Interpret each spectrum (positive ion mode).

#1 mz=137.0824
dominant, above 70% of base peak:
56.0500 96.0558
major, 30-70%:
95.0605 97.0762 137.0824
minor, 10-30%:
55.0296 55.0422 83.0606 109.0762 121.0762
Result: Ion formula C6H9N4+; adduct and structure open. (p = 0.96). Retention time: 7.1 min.
Peak assignments: m/z 137.0824 C6H9N4+ (precursor); m/z 97.0762 C5H9N2+; m/z 96.0558 C4H6N3+; m/z 95.0605 C5H7N2+; m/z 83.0606 C4H7N2+; m/z 56.0500 C3H6N+; m/z 55.0296 C2H3N2+

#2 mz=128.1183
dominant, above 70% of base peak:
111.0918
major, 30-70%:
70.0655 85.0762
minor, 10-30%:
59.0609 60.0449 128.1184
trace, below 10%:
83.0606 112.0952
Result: Ion formula C6H14N3+; adduct and structure open. (p = 1.00). Retention time: 7.1 min.
Peak assignments: m/z 128.1184 C6H14N3+ (precursor); m/z 111.0918 C6H11N2+; m/z 85.0762 C4H9N2+; m/z 83.0606 C4H7N2+; m/z 70.0655 C4H8N+; m/z 59.0609 C2H7N2+
Structure candidates for C6H13N3 [M+H]+, most likely first: 2-(2-methyl-4,5-dihydroimidazol-1-yl)ethanamine, CC1=NCCN1CCN (10%); other (90%)

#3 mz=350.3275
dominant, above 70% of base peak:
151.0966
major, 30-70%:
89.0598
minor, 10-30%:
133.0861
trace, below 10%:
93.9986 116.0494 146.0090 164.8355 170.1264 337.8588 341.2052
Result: Likely formula C19H40O4 ([M+NH4]+, ion C19H44NO4+). (p = 0.91). Retention time: 7.1 min.
Peak assignments: m/z 151.0966 C6H15O4+
Structure candidates for C19H40O4 [M+NH4]+, most likely first: 2-[2-(2-tridecoxyethoxy)ethoxy]ethanol, CCCCCCCCCCCCCOCCOCCOCCO (50%); 2-[2-(2-tridecan-2-yloxyethoxy)ethoxy]ethanol, CCCCCCCCCCCC(C)OCCOCCOCCO (9%); other (41%)

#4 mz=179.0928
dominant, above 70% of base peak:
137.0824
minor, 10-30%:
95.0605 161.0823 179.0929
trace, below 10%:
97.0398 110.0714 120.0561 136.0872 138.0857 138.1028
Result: Ion formula C8H11N4O+; adduct and structure open. (p = 0.96). Retention time: 7.1 min.
Peak assignments: m/z 179.0929 C8H11N4O+ (precursor); m/z 161.0823 C8H9N4+; m/z 137.0824 C6H9N4+; m/z 136.0872 C7H10N3+; m/z 120.0561 C6H6N3+; m/z 110.0714 C5H8N3+; m/z 97.0398 C4H5N2O+; m/z 95.0605 C5H7N2+

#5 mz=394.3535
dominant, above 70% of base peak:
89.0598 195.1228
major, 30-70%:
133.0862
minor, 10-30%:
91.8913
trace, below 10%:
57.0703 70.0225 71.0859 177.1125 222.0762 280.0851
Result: Likely formula C21H44O5 ([M+NH4]+, ion C21H48NO5+). (p = 0.96). Retention time: 7.2 min.
Peak assignments: m/z 195.1228 C8H19O5+; m/z 71.0859 C5H11+; m/z 57.0703 C4H9+
Structure candidates for C21H44O5 [M+NH4]+, most likely first: 2-[2-[2-(2-tridecoxyethoxy)ethoxy]ethoxy]ethanol, CCCCCCCCCCCCCOCCOCCOCCOCCO (13%); 2-[2-[2-(2-tridecan-7-yloxyethoxy)ethoxy]ethoxy]ethanol, CCCCCCC(CCCCCC)OCCOCCOCCOCCO (6%); CCCCCCCCCCCC(C)OCCOCCOCCOCCO (in silico) (4%); other (77%)

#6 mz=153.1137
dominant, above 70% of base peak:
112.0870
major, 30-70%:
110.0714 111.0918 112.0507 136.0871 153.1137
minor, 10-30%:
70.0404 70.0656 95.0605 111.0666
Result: Ion formula C7H13N4+; adduct and structure open. (p = 0.99). Retention time: 7.2 min.
Peak assignments: m/z 153.1137 C7H13N4+ (precursor); m/z 136.0871 C7H10N3+; m/z 112.0870 C5H10N3+; m/z 111.0918 C6H11N2+; m/z 111.0666 C4H7N4+; m/z 110.0714 C5H8N3+; m/z 95.0605 C5H7N2+; m/z 70.0656 C4H8N+

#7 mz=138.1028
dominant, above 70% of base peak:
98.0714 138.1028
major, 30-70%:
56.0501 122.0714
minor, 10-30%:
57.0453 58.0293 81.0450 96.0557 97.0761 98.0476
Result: Ion formula C7H12N3+; adduct and structure open. (p = 0.98). Retention time: 7.2 min.
Peak assignments: m/z 138.1028 C7H12N3+ (precursor); m/z 122.0714 C6H8N3+; m/z 98.0714 C4H8N3+; m/z 97.0761 C5H9N2+; m/z 96.0557 C4H6N3+; m/z 81.0450 C4H5N2+; m/z 57.0453 C2H5N2+; m/z 56.0501 C3H6N+

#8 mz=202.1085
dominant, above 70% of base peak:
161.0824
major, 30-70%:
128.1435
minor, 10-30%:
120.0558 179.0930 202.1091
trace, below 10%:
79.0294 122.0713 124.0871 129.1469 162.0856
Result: Ion formula C10H12N5+; adduct and structure open. (p = 0.98). Retention time: 7.2 min.
Peak assignments: m/z 202.1091 C10H12N5+ (precursor); m/z 161.0824 C8H9N4+; m/z 124.0871 C6H10N3+; m/z 122.0713 C6H8N3+; m/z 120.0558 C6H6N3+; m/z 79.0294 C4H3N2+

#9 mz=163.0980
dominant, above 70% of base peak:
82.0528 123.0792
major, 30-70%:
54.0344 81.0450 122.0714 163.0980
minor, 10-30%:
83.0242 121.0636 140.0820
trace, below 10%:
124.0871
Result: Ion formula C8H11N4+; adduct and structure open. (p = 1.00). Retention time: 7.3 min.
Peak assignments: m/z 163.0980 C8H11N4+ (precursor); m/z 124.0871 C6H10N3+; m/z 123.0792 C6H9N3+•; m/z 122.0714 C6H8N3+; m/z 121.0636 C6H7N3+•; m/z 81.0450 C4H5N2+; m/z 54.0344 C3H4N+

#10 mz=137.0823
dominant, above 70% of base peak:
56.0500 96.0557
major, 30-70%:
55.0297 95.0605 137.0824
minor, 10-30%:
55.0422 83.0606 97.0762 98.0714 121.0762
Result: Ion formula C6H9N4+; adduct and structure open. (p = 0.96). Retention time: 7.3 min.
Peak assignments: m/z 137.0824 C6H9N4+ (precursor); m/z 98.0714 C4H8N3+; m/z 97.0762 C5H9N2+; m/z 96.0557 C4H6N3+; m/z 95.0605 C5H7N2+; m/z 83.0606 C4H7N2+; m/z 56.0500 C3H6N+; m/z 55.0297 C2H3N2+

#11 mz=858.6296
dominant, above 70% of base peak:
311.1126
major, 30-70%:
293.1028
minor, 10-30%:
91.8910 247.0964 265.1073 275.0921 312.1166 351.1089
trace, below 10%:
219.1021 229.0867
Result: No annotation. Retention time: 7.3 min.

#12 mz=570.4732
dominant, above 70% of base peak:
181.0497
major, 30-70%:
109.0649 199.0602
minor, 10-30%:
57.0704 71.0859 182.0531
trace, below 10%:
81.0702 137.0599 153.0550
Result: Likely formula C33H60O6 ([M+NH4]+, ion C33H64NO6+). (p = 0.93). Retention time: 7.3 min.
Peak assignments: m/z 199.0602 C9H11O5+; m/z 181.0497 C9H9O4+; m/z 153.0550 C8H9O3+; m/z 137.0599 C8H9O2+; m/z 109.0649 C7H9O+; m/z 81.0702 C6H9+; m/z 71.0859 C5H11+; m/z 57.0704 C4H9+
Structure candidates for C33H60O6 [M+NH4]+, most likely first: tris(2-ethylhexyl) cyclohexane-1,2,4-tricarboxylate, CCCCC(CC)COC(=O)C1CCC(C(=O)OCC(CC)CCCC)C(C(=O)OCC(CC)CCCC)C1 (19%); tris(2-ethylhexyl) cyclohexane-1,2,3-tricarboxylate, CCCCC(CC)COC(=O)C1CCCC(C(=O)OCC(CC)CCCC)C1C(=O)OCC(CC)CCCC (5%); tris(2-ethylhexyl) cyclohexane-1,3,5-tricarboxylate, CCCCC(CC)COC(=O)C1CC(C(=O)OCC(CC)CCCC)CC(C(=O)OCC(CC)CCCC)C1 (5%); tris(6-methylheptyl) cyclohexane-1,2,4-tricarboxylate, CC(C)CCCCCOC(=O)C1CCC(C(=O)OCCCCCC(C)C)C(C(=O)OCCCCCC(C)C)C1 (4%); trioctyl cyclohexane-1,2,4-tricarboxylate, CCCCCCCCOC(=O)C1CCC(C(=O)OCCCCCCCC)C(C(=O)OCCCCCCCC)C1 (4%); other (63%)

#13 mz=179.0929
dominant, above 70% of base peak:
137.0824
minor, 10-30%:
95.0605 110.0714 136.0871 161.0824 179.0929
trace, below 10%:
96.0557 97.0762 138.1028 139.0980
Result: Ion formula C8H11N4O+; adduct and structure open. (p = 0.96). Retention time: 7.3 min.
Peak assignments: m/z 179.0929 C8H11N4O+ (precursor); m/z 161.0824 C8H9N4+; m/z 137.0824 C6H9N4+; m/z 136.0871 C7H10N3+; m/z 110.0714 C5H8N3+; m/z 97.0762 C5H9N2+; m/z 96.0557 C4H6N3+; m/z 95.0605 C5H7N2+

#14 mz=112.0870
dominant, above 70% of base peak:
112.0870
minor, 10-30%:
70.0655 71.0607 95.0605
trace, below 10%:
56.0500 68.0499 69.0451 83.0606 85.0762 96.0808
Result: Ion formula C5H10N3+; adduct and structure open. (p = 1.00). Retention time: 7.4 min.
Peak assignments: m/z 112.0870 C5H10N3+ (precursor); m/z 95.0605 C5H7N2+; m/z 85.0762 C4H9N2+; m/z 83.0606 C4H7N2+; m/z 71.0607 C3H7N2+; m/z 70.0655 C4H8N+; m/z 69.0451 C3H5N2+; m/z 68.0499 C4H6N+; m/z 56.0500 C3H6N+

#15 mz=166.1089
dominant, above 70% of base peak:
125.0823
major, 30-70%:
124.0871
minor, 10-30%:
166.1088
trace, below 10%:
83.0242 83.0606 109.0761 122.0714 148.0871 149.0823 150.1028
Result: Ion formula C7H12N5+; adduct and structure open. (p = 1.00). Retention time: 7.4 min.
Peak assignments: m/z 166.1088 C7H12N5+ (precursor); m/z 149.0823 C7H9N4+; m/z 125.0823 C5H9N4+; m/z 124.0871 C6H10N3+; m/z 122.0714 C6H8N3+; m/z 109.0761 C6H9N2+; m/z 83.0606 C4H7N2+

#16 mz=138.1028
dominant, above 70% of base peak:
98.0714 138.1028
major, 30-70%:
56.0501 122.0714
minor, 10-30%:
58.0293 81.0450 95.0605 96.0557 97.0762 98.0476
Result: Ion formula C7H12N3+; adduct and structure open. (p = 0.98). Retention time: 7.4 min.
Peak assignments: m/z 138.1028 C7H12N3+ (precursor); m/z 122.0714 C6H8N3+; m/z 98.0714 C4H8N3+; m/z 97.0762 C5H9N2+; m/z 96.0557 C4H6N3+; m/z 95.0605 C5H7N2+; m/z 81.0450 C4H5N2+; m/z 56.0501 C3H6N+

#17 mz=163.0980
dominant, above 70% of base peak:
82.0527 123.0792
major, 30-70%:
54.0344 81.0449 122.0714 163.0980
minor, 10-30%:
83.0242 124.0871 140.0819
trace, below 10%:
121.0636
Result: Ion formula C8H11N4+; adduct and structure open. (p = 1.00). Retention time: 7.4 min.
Peak assignments: m/z 163.0980 C8H11N4+ (precursor); m/z 124.0871 C6H10N3+; m/z 123.0792 C6H9N3+•; m/z 122.0714 C6H8N3+; m/z 81.0449 C4H5N2+; m/z 54.0344 C3H4N+

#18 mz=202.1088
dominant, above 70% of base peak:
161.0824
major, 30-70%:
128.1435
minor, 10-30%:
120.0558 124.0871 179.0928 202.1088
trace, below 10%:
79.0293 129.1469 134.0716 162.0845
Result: Ion formula C10H12N5+; adduct and structure open. (p = 0.98). Retention time: 7.4 min.
Peak assignments: m/z 202.1088 C10H12N5+ (precursor); m/z 161.0824 C8H9N4+; m/z 134.0716 C7H8N3+; m/z 124.0871 C6H10N3+; m/z 120.0558 C6H6N3+; m/z 79.0293 C4H3N2+

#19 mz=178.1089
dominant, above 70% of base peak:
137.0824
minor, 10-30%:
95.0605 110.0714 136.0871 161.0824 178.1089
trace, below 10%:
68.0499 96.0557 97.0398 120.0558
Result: Ion formula C8H12N5+; adduct and structure open. (p = 1.00). Retention time: 7.5 min.
Peak assignments: m/z 178.1089 C8H12N5+ (precursor); m/z 161.0824 C8H9N4+; m/z 137.0824 C6H9N4+; m/z 136.0871 C7H10N3+; m/z 120.0558 C6H6N3+; m/z 110.0714 C5H8N3+; m/z 96.0557 C4H6N3+; m/z 95.0605 C5H7N2+; m/z 68.0499 C4H6N+

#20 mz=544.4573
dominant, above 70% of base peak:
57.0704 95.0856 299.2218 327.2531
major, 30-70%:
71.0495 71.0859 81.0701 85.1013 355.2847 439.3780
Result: Likely formula C31H58O6 ([M+NH4]+, ion C31H62NO6+). (p = 0.99). Retention time: 7.5 min.
Peak assignments: m/z 439.3780 C27H51O4+; m/z 355.2847 C21H39O4+; m/z 327.2531 C19H35O4+; m/z 299.2218 C17H31O4+; m/z 95.0856 C7H11+; m/z 85.1013 C6H13+; m/z 81.0701 C6H9+; m/z 71.0859 C5H11+; m/z 71.0495 C4H7O+; m/z 57.0704 C4H9+

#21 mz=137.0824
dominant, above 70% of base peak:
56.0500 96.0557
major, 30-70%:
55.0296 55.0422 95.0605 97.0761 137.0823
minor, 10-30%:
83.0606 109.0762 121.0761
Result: Ion formula C6H9N4+; adduct and structure open. (p = 0.96). Retention time: 7.5 min.
Peak assignments: m/z 137.0823 C6H9N4+ (precursor); m/z 97.0761 C5H9N2+; m/z 96.0557 C4H6N3+; m/z 95.0605 C5H7N2+; m/z 83.0606 C4H7N2+; m/z 56.0500 C3H6N+; m/z 55.0296 C2H3N2+

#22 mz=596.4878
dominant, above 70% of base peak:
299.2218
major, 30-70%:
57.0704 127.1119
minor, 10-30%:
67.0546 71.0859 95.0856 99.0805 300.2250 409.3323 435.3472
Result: [M+NH4]+ of TG 32:2, C35H62O6 (rule-based lipid annotation). Retention time: 7.5 min.
Peak assignments: m/z 435.3472 C27H47O4+; m/z 409.3323 C25H45O4+; m/z 299.2218 C17H31O4+; m/z 127.1119 C8H15O+; m/z 99.0805 C6H11O+; m/z 95.0856 C7H11+; m/z 71.0859 C5H11+; m/z 67.0546 C5H7+; m/z 57.0704 C4H9+

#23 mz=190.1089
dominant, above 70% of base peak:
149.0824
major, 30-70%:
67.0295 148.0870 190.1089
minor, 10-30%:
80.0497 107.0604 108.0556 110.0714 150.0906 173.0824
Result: Ion formula C9H12N5+; adduct and structure open. (p = 0.99). Retention time: 7.5 min.
Peak assignments: m/z 190.1089 C9H12N5+ (precursor); m/z 173.0824 C9H9N4+; m/z 150.0906 C7H10N4+•; m/z 149.0824 C7H9N4+; m/z 148.0870 C8H10N3+; m/z 110.0714 C5H8N3+; m/z 108.0556 C5H6N3+; m/z 107.0604 C6H7N2+; m/z 80.0497 C5H6N+; m/z 67.0295 C3H3N2+

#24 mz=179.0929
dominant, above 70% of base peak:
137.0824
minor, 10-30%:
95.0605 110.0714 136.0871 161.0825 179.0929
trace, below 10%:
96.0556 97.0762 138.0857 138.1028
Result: Ion formula C8H11N4O+; adduct and structure open. (p = 0.96). Retention time: 7.5 min.
Peak assignments: m/z 179.0929 C8H11N4O+ (precursor); m/z 161.0825 C8H9N4+; m/z 137.0824 C6H9N4+; m/z 136.0871 C7H10N3+; m/z 110.0714 C5H8N3+; m/z 97.0762 C5H9N2+; m/z 96.0556 C4H6N3+; m/z 95.0605 C5H7N2+

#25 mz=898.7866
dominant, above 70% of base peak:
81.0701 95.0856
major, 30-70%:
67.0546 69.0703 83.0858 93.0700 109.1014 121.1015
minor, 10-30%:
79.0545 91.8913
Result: Likely formula C57H100O6 ([M+NH4]+, ion C57H104NO6+). (p = 0.91). Retention time: 7.5 min.
Peak assignments: m/z 121.1015 C9H13+; m/z 109.1014 C8H13+; m/z 95.0856 C7H11+; m/z 93.0700 C7H9+; m/z 83.0858 C6H11+; m/z 81.0701 C6H9+; m/z 79.0545 C6H7+; m/z 69.0703 C5H9+; m/z 67.0546 C5H7+

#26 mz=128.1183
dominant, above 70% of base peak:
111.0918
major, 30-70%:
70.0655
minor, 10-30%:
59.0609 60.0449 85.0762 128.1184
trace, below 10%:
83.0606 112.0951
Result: Ion formula C6H14N3+; adduct and structure open. (p = 1.00). Retention time: 7.5 min.
Peak assignments: m/z 128.1184 C6H14N3+ (precursor); m/z 111.0918 C6H11N2+; m/z 85.0762 C4H9N2+; m/z 83.0606 C4H7N2+; m/z 70.0655 C4H8N+; m/z 59.0609 C2H7N2+
Structure candidates for C6H13N3 [M+H]+, most likely first: 2-(2-methyl-4,5-dihydroimidazol-1-yl)ethanamine, CC1=NCCN1CCN (10%); other (90%)

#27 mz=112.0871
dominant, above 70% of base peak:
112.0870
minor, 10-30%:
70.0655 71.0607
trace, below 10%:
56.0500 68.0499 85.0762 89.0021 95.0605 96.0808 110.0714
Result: Ion formula C5H10N3+; adduct and structure open. (p = 1.00). Retention time: 7.6 min.
Peak assignments: m/z 112.0870 C5H10N3+ (precursor); m/z 95.0605 C5H7N2+; m/z 85.0762 C4H9N2+; m/z 71.0607 C3H7N2+; m/z 70.0655 C4H8N+; m/z 68.0499 C4H6N+; m/z 56.0500 C3H6N+

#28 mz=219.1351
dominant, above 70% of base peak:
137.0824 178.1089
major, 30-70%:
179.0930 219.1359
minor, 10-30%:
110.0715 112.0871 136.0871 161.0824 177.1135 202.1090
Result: Ion formula C10H15N6+; adduct and structure open. (p = 0.97). Retention time: 7.6 min.
Peak assignments: m/z 219.1359 C10H15N6+ (precursor); m/z 202.1090 C10H12N5+; m/z 178.1089 C8H12N5+; m/z 161.0824 C8H9N4+; m/z 137.0824 C6H9N4+; m/z 136.0871 C7H10N3+; m/z 112.0871 C5H10N3+; m/z 110.0715 C5H8N3+

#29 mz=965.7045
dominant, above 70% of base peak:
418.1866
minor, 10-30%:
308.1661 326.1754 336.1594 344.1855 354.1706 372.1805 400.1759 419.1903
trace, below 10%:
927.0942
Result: Unassigned. Retention time: 7.6 min.

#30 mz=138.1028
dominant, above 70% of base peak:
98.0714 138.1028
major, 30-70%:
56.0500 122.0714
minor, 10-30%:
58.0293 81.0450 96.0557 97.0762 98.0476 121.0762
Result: Ion formula C7H12N3+; adduct and structure open. (p = 0.98). Retention time: 7.6 min.
Peak assignments: m/z 138.1028 C7H12N3+ (precursor); m/z 122.0714 C6H8N3+; m/z 121.0762 C7H9N2+; m/z 98.0714 C4H8N3+; m/z 97.0762 C5H9N2+; m/z 96.0557 C4H6N3+; m/z 81.0450 C4H5N2+; m/z 56.0500 C3H6N+

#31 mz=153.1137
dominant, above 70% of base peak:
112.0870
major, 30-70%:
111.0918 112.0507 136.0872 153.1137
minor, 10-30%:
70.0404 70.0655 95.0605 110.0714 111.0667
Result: Ion formula C7H13N4+; adduct and structure open. (p = 0.99). Retention time: 7.6 min.
Peak assignments: m/z 153.1137 C7H13N4+ (precursor); m/z 136.0872 C7H10N3+; m/z 112.0870 C5H10N3+; m/z 111.0918 C6H11N2+; m/z 111.0667 C4H7N4+; m/z 110.0714 C5H8N3+; m/z 95.0605 C5H7N2+; m/z 70.0655 C4H8N+

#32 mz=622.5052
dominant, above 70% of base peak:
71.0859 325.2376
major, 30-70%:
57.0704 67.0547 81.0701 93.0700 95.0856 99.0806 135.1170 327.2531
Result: Lipid: TG 34:3 (C37H64O6, [M+NH4]+). Retention time: 7.6 min.
Peak assignments: m/z 327.2531 C19H35O4+; m/z 325.2376 C19H33O4+; m/z 135.1170 C10H15+; m/z 99.0806 C6H11O+; m/z 95.0856 C7H11+; m/z 93.0700 C7H9+; m/z 81.0701 C6H9+; m/z 71.0859 C5H11+; m/z 67.0547 C5H7+; m/z 57.0704 C4H9+

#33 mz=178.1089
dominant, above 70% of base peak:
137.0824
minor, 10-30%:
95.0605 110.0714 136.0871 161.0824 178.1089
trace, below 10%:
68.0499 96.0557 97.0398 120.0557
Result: Ion formula C8H12N5+; adduct and structure open. (p = 1.00). Retention time: 7.6 min.
Peak assignments: m/z 178.1089 C8H12N5+ (precursor); m/z 161.0824 C8H9N4+; m/z 137.0824 C6H9N4+; m/z 136.0871 C7H10N3+; m/z 120.0557 C6H6N3+; m/z 110.0714 C5H8N3+; m/z 96.0557 C4H6N3+; m/z 95.0605 C5H7N2+; m/z 68.0499 C4H6N+

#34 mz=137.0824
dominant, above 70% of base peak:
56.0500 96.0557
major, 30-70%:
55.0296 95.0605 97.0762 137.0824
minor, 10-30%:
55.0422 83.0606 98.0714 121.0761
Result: Ion formula C6H9N4+; adduct and structure open. (p = 0.96). Retention time: 7.7 min.
Peak assignments: m/z 137.0824 C6H9N4+ (precursor); m/z 98.0714 C4H8N3+; m/z 97.0762 C5H9N2+; m/z 96.0557 C4H6N3+; m/z 95.0605 C5H7N2+; m/z 83.0606 C4H7N2+; m/z 56.0500 C3H6N+; m/z 55.0296 C2H3N2+

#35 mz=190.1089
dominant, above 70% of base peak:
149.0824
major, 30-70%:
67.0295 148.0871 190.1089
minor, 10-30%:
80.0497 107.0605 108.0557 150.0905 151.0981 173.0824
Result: Ion formula C9H12N5+; adduct and structure open. (p = 0.99). Retention time: 7.7 min.
Peak assignments: m/z 190.1089 C9H12N5+ (precursor); m/z 173.0824 C9H9N4+; m/z 151.0981 C7H11N4+; m/z 150.0905 C7H10N4+•; m/z 149.0824 C7H9N4+; m/z 148.0871 C8H10N3+; m/z 108.0557 C5H6N3+; m/z 107.0605 C6H7N2+; m/z 80.0497 C5H6N+; m/z 67.0295 C3H3N2+

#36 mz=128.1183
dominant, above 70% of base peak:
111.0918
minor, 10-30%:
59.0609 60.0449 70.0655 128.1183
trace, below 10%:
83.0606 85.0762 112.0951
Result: Ion formula C6H14N3+; adduct and structure open. (p = 1.00). Retention time: 7.7 min.
Peak assignments: m/z 128.1183 C6H14N3+ (precursor); m/z 111.0918 C6H11N2+; m/z 85.0762 C4H9N2+; m/z 83.0606 C4H7N2+; m/z 70.0655 C4H8N+; m/z 59.0609 C2H7N2+
Structure candidates for C6H13N3 [M+H]+, most likely first: 2-(2-methyl-4,5-dihydroimidazol-1-yl)ethanamine, CC1=NCCN1CCN (10%); other (90%)

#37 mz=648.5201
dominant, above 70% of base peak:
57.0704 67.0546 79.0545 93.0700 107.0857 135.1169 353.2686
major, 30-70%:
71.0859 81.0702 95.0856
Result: Ion formula probably C39H70NO6+. (p = 0.90). Retention time: 7.7 min.
Peak assignments: m/z 353.2686 C21H37O4+; m/z 135.1169 C10H15+; m/z 107.0857 C8H11+; m/z 95.0856 C7H11+; m/z 93.0700 C7H9+; m/z 81.0702 C6H9+; m/z 79.0545 C6H7+; m/z 71.0859 C5H11+; m/z 67.0546 C5H7+; m/z 57.0704 C4H9+

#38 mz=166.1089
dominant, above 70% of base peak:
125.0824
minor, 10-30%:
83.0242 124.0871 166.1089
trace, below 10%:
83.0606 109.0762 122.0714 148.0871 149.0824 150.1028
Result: Ion formula C7H12N5+; adduct and structure open. (p = 1.00). Retention time: 7.8 min.
Peak assignments: m/z 166.1089 C7H12N5+ (precursor); m/z 149.0824 C7H9N4+; m/z 125.0824 C5H9N4+; m/z 124.0871 C6H10N3+; m/z 122.0714 C6H8N3+; m/z 109.0762 C6H9N2+; m/z 83.0606 C4H7N2+

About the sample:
Source: Mus musculus
Acquired on: Q Exactive
Study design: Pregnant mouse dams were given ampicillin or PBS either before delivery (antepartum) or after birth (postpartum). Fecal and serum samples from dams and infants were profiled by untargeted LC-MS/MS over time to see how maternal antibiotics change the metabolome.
Method: C18 positive mode DDA Q Exactive
Title: Maternal Infant Mouse Antibiotics
